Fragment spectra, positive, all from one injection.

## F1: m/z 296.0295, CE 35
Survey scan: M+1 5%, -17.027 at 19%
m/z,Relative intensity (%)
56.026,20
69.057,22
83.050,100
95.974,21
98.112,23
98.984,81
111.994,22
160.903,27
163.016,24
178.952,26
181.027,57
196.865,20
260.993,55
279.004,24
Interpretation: Composition C5H16NO9P2+; not identified further. Elutes at 5.9 min.
Peaks:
m/z 83.050 C5H7O+
m/z 98.984 H4O4P+
m/z 178.952 H5O7P2+
m/z 260.993 C5H11O8P2+
m/z 279.004 C5H13O9P2+

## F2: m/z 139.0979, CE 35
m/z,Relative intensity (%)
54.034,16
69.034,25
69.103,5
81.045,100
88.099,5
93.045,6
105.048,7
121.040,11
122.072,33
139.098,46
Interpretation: Composition C6H11N4+; not identified further. Likely class: Diazines. Elutes at 6.0 min.
Peaks:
m/z 54.034 C3H4N+
m/z 81.045 C4H5N2+
m/z 93.045 C5H5N2+
m/z 122.072 C6H8N3+
m/z 139.098 precursor

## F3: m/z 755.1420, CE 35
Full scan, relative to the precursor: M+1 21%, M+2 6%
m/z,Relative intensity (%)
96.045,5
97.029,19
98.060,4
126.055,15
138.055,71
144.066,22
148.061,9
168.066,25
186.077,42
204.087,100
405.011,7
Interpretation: C22H35N4O23S+ fits the precursor and fragments; [M+H]+ of C22H34N4O23S. Structure not assigned. Elutes at 6.1 min.
Peaks:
m/z 96.045 C5H6NO+
m/z 97.029 C5H5O2+
m/z 98.060 C5H8NO+
m/z 126.055 C6H8NO2+
m/z 138.055 C7H8NO2+
m/z 144.066 C6H10NO3+
m/z 148.061 C5H10NO4+
m/z 168.066 C8H10NO3+
m/z 186.077 C8H12NO4+
m/z 204.087 C8H14NO5+

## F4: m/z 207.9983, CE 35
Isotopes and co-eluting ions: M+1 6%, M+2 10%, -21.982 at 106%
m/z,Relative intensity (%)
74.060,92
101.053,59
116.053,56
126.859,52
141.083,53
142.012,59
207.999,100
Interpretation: No annotation. Elutes at 6.1 min.

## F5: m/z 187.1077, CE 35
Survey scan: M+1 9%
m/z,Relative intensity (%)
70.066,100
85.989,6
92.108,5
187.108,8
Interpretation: Composition C8H15N2O3+; not identified further. Elutes at 6.2 min.
Peaks:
m/z 70.066 C4H8N+
m/z 187.108 precursor
Structure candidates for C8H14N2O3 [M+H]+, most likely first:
0.11 Alanyl-proline, CC(N)C(=O)N1CCCC1C(=O)O
0.05 Methyl prolylglycinate, COC(=O)CNC(=O)C1CCCN1
0.84 other

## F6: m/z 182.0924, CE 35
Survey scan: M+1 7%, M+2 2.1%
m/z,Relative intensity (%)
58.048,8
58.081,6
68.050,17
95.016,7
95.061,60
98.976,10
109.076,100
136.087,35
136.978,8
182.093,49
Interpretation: Likely formula C8H11N3O2 ([M+H]+, ion C8H12N3O2+). Elutes at 6.3 min.
Peaks:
m/z 68.050 C4H6N+
m/z 95.061 C5H7N2+
m/z 109.076 C6H9N2+
m/z 136.087 C7H10N3+
m/z 182.093 precursor
Structure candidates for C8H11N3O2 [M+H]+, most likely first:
0.36 CC1NC(C(=O)O)Cc2[nH]cnc21
0.10 CC1(C(=O)O)Cc2nc[nH]c2CN1
0.04 CC1(C(=O)O)NCCc2[nH]cnc21
0.03 Cn1cnc2c1CC(C(=O)O)NC2
0.47 other

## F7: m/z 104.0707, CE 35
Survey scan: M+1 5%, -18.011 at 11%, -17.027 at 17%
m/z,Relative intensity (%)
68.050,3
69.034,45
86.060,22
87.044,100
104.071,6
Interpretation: Composition C4H10NO2+; not identified further. Elutes at 6.3 min.
Peaks:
m/z 69.034 C4H5O+
m/z 86.060 C4H8NO+
m/z 87.044 C4H7O2+
m/z 104.071 precursor

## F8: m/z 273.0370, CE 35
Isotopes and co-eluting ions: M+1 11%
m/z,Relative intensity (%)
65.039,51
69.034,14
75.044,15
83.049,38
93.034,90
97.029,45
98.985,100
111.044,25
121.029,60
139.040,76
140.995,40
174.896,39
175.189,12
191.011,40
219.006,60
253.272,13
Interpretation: Level 3: related to the [M+H]+ ion of Glucose 6-phosphate, O=C(C(O)CO)C(O)C(O)COP(=O)(O)O, with +C (+12.0000 Da). 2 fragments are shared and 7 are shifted. Ion C7H14O9P+, neutral C7H13O9P. Treat the relationship as a lead only. Elutes at 6.4 min.
Peaks:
m/z 65.039 C5H5+
m/z 69.034 C4H5O+
m/z 93.034 C6H5O+
m/z 97.029 C5H5O2+
m/z 98.985 H4O4P+
m/z 111.044 C6H7O2+
m/z 121.029 C7H5O2+
m/z 139.040 C7H7O3+
m/z 219.006 C7H8O6P+

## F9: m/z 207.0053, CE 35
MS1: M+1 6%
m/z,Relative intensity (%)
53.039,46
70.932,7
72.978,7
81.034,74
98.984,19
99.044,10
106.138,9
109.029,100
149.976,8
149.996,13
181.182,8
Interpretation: Composition C6H8O6P+; not identified further. Elutes at 6.4 min.
Peaks:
m/z 53.039 C4H5+
m/z 81.034 C5H5O+
m/z 98.984 H4O4P+
m/z 99.044 C5H7O2+
m/z 109.029 C6H5O2+

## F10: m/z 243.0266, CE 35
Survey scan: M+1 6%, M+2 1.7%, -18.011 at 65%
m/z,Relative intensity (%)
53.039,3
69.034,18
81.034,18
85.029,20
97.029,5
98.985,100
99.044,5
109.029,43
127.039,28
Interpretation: Composition C6H12O8P+; not identified further. Elutes at 6.4 min.
Peaks:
m/z 69.034 C4H5O+
m/z 81.034 C5H5O+
m/z 85.029 C4H5O2+
m/z 97.029 C5H5O2+
m/z 98.985 H4O4P+
m/z 99.044 C5H7O2+
m/z 109.029 C6H5O2+
m/z 127.039 C6H7O3+

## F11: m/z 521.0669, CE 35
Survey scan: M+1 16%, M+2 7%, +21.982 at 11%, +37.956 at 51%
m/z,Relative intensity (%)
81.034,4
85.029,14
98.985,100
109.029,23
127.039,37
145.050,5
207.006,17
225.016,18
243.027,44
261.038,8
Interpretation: Composition C12H27O18P2+; not identified further. Elutes at 6.4 min.
Peaks:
m/z 85.029 C4H5O2+
m/z 98.985 H4O4P+
m/z 109.029 C6H5O2+
m/z 127.039 C6H7O3+
m/z 145.050 C6H9O4+
m/z 207.006 C6H8O6P+
m/z 225.016 C6H10O7P+
m/z 243.027 C6H12O8P+
m/z 261.038 C6H14O9P+

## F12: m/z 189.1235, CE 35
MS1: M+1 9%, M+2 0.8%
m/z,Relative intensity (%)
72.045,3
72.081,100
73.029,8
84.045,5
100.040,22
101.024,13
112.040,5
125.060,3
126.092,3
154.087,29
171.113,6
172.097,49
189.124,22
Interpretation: C8H16N2O3, [M+H]+, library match (level 2). SMILES NCCCCNC(=O)CCC(=O)O. Elutes at 6.4 min.
Peaks:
m/z 72.045 C3H6NO+
m/z 72.081 C4H10N+
m/z 73.029 C3H5O2+
m/z 84.045 C4H6NO+
m/z 100.040 C4H6NO2+
m/z 101.024 C4H5O3+
m/z 112.040 C5H6NO2+
m/z 125.060 C7H9O2+
m/z 126.092 C7H12NO+
m/z 154.087 C8H12NO2+
m/z 172.097 C8H14NO3+
m/z 189.124 precursor

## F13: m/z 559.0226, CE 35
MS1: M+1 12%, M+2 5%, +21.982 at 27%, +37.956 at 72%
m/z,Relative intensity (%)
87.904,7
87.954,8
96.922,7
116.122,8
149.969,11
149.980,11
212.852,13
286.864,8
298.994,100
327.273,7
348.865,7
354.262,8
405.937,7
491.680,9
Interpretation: Composition C12H26KO18P2+; not identified further. Another ion of the same compound would help confirm this. Elutes at 6.5 min.

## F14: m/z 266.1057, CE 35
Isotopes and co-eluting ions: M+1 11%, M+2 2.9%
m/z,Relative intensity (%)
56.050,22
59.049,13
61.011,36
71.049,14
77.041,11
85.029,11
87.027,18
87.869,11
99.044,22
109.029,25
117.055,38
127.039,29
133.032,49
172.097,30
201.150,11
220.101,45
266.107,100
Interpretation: Likely formula C10H19NO5S ([M+H]+, ion C10H20NO5S+). Elutes at 6.5 min.
Peaks:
m/z 56.050 C3H6N+
m/z 59.049 C3H7O+
m/z 61.011 C2H5S+
m/z 71.049 C4H7O+
m/z 85.029 C4H5O2+
m/z 87.027 C4H7S+
m/z 99.044 C5H7O2+
m/z 109.029 C6H5O2+
m/z 117.055 C5H9O3+
m/z 127.039 C6H7O3+
m/z 133.032 C5H9O2S+
m/z 172.097 C8H14NO3+
m/z 220.101 C9H18NO3S+
m/z 266.107 precursor

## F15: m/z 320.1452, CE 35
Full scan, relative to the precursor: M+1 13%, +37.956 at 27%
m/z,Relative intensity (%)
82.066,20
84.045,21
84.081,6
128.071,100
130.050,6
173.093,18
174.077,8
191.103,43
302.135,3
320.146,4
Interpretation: Composition C12H22N3O7+; not identified further. Elutes at 6.5 min.
Peaks:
m/z 82.066 C5H8N+
m/z 84.045 C4H6NO+
m/z 84.081 C5H10N+
m/z 128.071 C6H10NO2+
m/z 130.050 C5H8NO3+
m/z 173.093 C7H13N2O3+
m/z 174.077 C7H12NO4+
m/z 191.103 C7H15N2O4+
m/z 320.146 precursor

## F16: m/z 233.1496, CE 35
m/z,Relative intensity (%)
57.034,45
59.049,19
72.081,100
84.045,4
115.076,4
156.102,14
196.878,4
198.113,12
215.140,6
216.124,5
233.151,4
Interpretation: Composition C10H21N2O4+; not identified further. Elutes at 6.9 min.
Peaks:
m/z 57.034 C3H5O+
m/z 59.049 C3H7O+
m/z 72.081 C4H10N+
m/z 84.045 C4H6NO+
m/z 156.102 C8H14NO2+
m/z 198.113 C10H16NO3+
m/z 215.140 C10H19N2O3+
m/z 216.124 C10H18NO4+
m/z 233.151 precursor

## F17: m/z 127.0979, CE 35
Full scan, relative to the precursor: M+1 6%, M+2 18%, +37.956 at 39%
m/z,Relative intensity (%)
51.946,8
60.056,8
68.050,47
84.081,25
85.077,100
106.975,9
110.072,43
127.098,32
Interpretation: Likely formula C5H10N4 ([M+H]+, ion C5H11N4+). Elutes at 8.6 min.
Peaks:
m/z 68.050 C4H6N+
m/z 85.077 C4H9N2+
m/z 110.072 C5H8N3+
m/z 127.098 precursor
Structure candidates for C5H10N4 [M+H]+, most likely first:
0.49 2-(3-cyanopropyl)guanidine, N#CCCCN=C(N)N
0.04 5,6-dihydro-1H-pyridazine-2-carboximidamide, N=C(N)N1C=CCCN1
0.47 other

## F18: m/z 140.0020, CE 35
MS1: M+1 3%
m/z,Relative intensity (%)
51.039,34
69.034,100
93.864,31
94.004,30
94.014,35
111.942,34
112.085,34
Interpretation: Unassigned. Elutes at 9.4 min.

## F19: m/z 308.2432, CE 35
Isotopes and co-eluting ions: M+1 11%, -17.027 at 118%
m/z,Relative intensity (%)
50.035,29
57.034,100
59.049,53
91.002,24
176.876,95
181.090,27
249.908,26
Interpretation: Composition C15H34NO5+; not identified further. Another ion of the same compound would help confirm this. Elutes at 11.8 min.
Peaks:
m/z 57.034 C3H5O+
m/z 59.049 C3H7O+
m/z 91.002 C2H3O4+

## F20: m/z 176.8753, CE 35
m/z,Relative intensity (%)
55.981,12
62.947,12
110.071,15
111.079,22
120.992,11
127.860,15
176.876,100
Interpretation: Not annotated. Elutes at 19.1 min.

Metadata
Organism: Vibrio cholerae
Mass spectrometer: Thermo Fusion Orbitrap
Material: bacterial cells
Strain: N16961 background
Method: hilic pos
Sample: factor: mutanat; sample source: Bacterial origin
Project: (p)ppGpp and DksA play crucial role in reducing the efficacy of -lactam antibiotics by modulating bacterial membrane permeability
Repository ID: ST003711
